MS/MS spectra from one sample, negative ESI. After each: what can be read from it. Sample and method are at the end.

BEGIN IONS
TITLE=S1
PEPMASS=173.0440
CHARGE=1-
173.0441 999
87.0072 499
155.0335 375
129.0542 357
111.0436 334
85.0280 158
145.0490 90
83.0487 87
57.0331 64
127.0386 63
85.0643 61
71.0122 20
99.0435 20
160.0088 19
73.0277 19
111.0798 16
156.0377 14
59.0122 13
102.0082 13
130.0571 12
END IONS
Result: Level 4: C7H9O5-. Eluted at 146 s. Collision energy 35.
Peaks: 173.0441 precursor | 155.0335 C7H7O4- (H2O lost) | 145.0490 C6H9O4- (CO lost) | 129.0542 C6H9O3- (CO2 lost) | 127.0386 C6H7O3- (CH2O2 lost) | 111.0436 C6H7O2- (CH2O3 lost) | 87.0072 C3H3O3- (C4H6O2 lost) | 85.0643 C5H9O- (C2O4 lost) | 85.0280 C4H5O2- (C3H4O3 lost) | 83.0487 C5H7O- (C2H2O4 lost) | 57.0331 C3H5O-

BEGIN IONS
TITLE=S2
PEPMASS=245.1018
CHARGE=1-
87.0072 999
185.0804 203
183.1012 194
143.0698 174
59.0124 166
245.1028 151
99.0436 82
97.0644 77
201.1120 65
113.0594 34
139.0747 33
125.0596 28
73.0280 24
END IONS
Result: Composition C11H17O6-; not identified further. (p = 1.00). Eluted at 146 s. Collision energy 35.
Peaks: 245.1028 precursor | 201.1120 C10H17O4- (CO2 lost) | 185.0804 C9H13O4- (C2H4O2 lost) | 183.1012 C10H15O3- (CH2O3 lost) | 143.0698 C7H11O3- | 99.0436 C5H7O2- | 97.0644 C6H9O- | 87.0072 C3H3O3- | 59.0124 C2H3O2-

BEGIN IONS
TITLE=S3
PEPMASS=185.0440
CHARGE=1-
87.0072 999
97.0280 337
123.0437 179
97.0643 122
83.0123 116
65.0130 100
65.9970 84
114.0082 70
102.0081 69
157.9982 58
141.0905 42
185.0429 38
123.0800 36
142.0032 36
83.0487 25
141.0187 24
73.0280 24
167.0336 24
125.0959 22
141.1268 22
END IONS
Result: Composition C8H9O5-; not identified further. (p = 0.97). Eluted at 157 s. Collision energy 35.
Peaks: 123.0437 C7H7O2- (CH2O3 lost) | 97.0643 C6H9O- (C2O4 lost) | 97.0280 C5H5O2- (C3H4O3 lost) | 87.0072 C3H3O3- (C5H6O2 lost) | 83.0123 C4H3O2-

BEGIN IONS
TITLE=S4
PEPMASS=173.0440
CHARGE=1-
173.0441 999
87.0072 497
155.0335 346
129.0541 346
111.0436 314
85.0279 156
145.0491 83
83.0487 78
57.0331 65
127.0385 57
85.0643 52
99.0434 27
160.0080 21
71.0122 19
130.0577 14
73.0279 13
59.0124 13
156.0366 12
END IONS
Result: Formula only (level 4): ion C7H9O5-; adduct uncertain. Eluted at 169 s. Collision energy 35.
Peaks: 173.0441 precursor | 155.0335 C7H7O4- (H2O lost) | 145.0491 C6H9O4- (CO lost) | 129.0541 C6H9O3- (CO2 lost) | 127.0385 C6H7O3- (CH2O2 lost) | 111.0436 C6H7O2- (CH2O3 lost) | 87.0072 C3H3O3- (C4H6O2 lost) | 85.0643 C5H9O- (C2O4 lost) | 85.0279 C4H5O2- (C3H4O3 lost) | 83.0487 C5H7O- (C2H2O4 lost) | 57.0331 C3H5O-

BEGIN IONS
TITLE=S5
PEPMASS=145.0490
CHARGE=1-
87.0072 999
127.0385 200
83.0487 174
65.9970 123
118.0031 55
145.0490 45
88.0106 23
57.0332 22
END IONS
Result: Composition C6H9O4-; not identified further. (p = 1.00). Eluted at 171 s. Collision energy 35.
Peaks: 127.0385 C6H7O3- (H2O lost) | 87.0072 C3H3O3- (C3H6O lost) | 83.0487 C5H7O- (CH2O3 lost)

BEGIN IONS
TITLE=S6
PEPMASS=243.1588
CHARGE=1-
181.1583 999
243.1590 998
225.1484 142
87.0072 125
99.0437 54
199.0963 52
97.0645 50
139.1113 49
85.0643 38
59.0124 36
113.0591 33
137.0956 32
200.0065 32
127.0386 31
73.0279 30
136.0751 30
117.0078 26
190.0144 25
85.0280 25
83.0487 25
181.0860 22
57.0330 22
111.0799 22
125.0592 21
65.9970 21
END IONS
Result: Likely formula C13H24O4 ([M-H]-, ion C13H23O4-). (p = 0.97). Eluted at 176 s. Collision energy 35.
Peaks: 243.1590 precursor | 225.1484 C13H21O3- (H2O lost) | 199.0963 C10H15O4- (C3H8 lost) | 181.1583 C12H21O- (CH2O3 lost) | 139.1113 C9H15O- | 99.0437 C5H7O2- | 97.0645 C6H9O- | 87.0072 C3H3O3-
Candidates for C13H24O4 [M-H]-, with the chance of each: Brassylic acid, O=C(O)CCCCCCCCCCCC(=O)O, p=0.28 | something else, p=0.72

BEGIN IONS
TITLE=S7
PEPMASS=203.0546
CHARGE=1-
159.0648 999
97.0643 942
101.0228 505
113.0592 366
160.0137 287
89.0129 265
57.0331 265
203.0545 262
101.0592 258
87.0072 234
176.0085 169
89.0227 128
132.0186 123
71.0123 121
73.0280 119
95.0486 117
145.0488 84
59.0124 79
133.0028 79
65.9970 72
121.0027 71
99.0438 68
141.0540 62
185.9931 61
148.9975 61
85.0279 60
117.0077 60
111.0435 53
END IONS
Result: Best ion formula, uncertain: C8H11O6-. (p = 0.54). Eluted at 186 s. Collision energy 35.
Peaks: 203.0545 precursor | 159.0648 C7H11O4- (CO2 lost) | 113.0592 C6H9O2- (C2H2O4 lost) | 111.0435 C6H7O2- (C2H4O4 lost) | 101.0592 C5H9O2- | 101.0228 C4H5O3- | 99.0438 C5H7O2- | 97.0643 C6H9O- | 95.0486 C6H7O- | 89.0227 C3H5O3- | 87.0072 C3H3O3- | 85.0279 C4H5O2- | 73.0280 C3H5O2- | 71.0123 C3H3O2- | 59.0124 C2H3O2- | 57.0331 C3H5O-

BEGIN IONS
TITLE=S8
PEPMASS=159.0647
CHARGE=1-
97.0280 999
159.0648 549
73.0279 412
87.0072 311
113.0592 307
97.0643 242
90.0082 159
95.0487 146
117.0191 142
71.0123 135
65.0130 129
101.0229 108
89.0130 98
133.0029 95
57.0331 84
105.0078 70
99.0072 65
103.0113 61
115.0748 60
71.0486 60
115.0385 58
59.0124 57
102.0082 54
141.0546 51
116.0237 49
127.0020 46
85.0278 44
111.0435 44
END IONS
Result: Precursor ion composition C7H11O4-; no structure assigned. Eluted at 191 s. Collision energy 35.
Peaks: 159.0648 precursor | 141.0546 C7H9O3- (H2O lost) | 117.0191 C4H5O4- (C3H6 lost) | 115.0748 C6H11O2- (CO2 lost) | 115.0385 C5H7O3- (C2H4O lost) | 113.0592 C6H9O2- (CH2O2 lost) | 111.0435 C6H7O2- (CH4O2 lost) | 101.0229 C4H5O3- (C3H6O lost) | 99.0072 C4H3O3- (C3H8O lost) | 97.0643 C6H9O- (CH2O3 lost) | 97.0280 C5H5O2- (C2H6O2 lost) | 95.0487 C6H7O- (CH2O2 + H2O lost) | 87.0072 C3H3O3- (C4H8O lost) | 85.0278 C4H5O2- (C3H6O2 lost) | 73.0279 C3H5O2- (C4H6O2 lost) | 71.0486 C4H7O- (C3H4O3 lost) | 71.0123 C3H3O2- (C4H8O2 lost) | 59.0124 C2H3O2- | 57.0331 C3H5O-
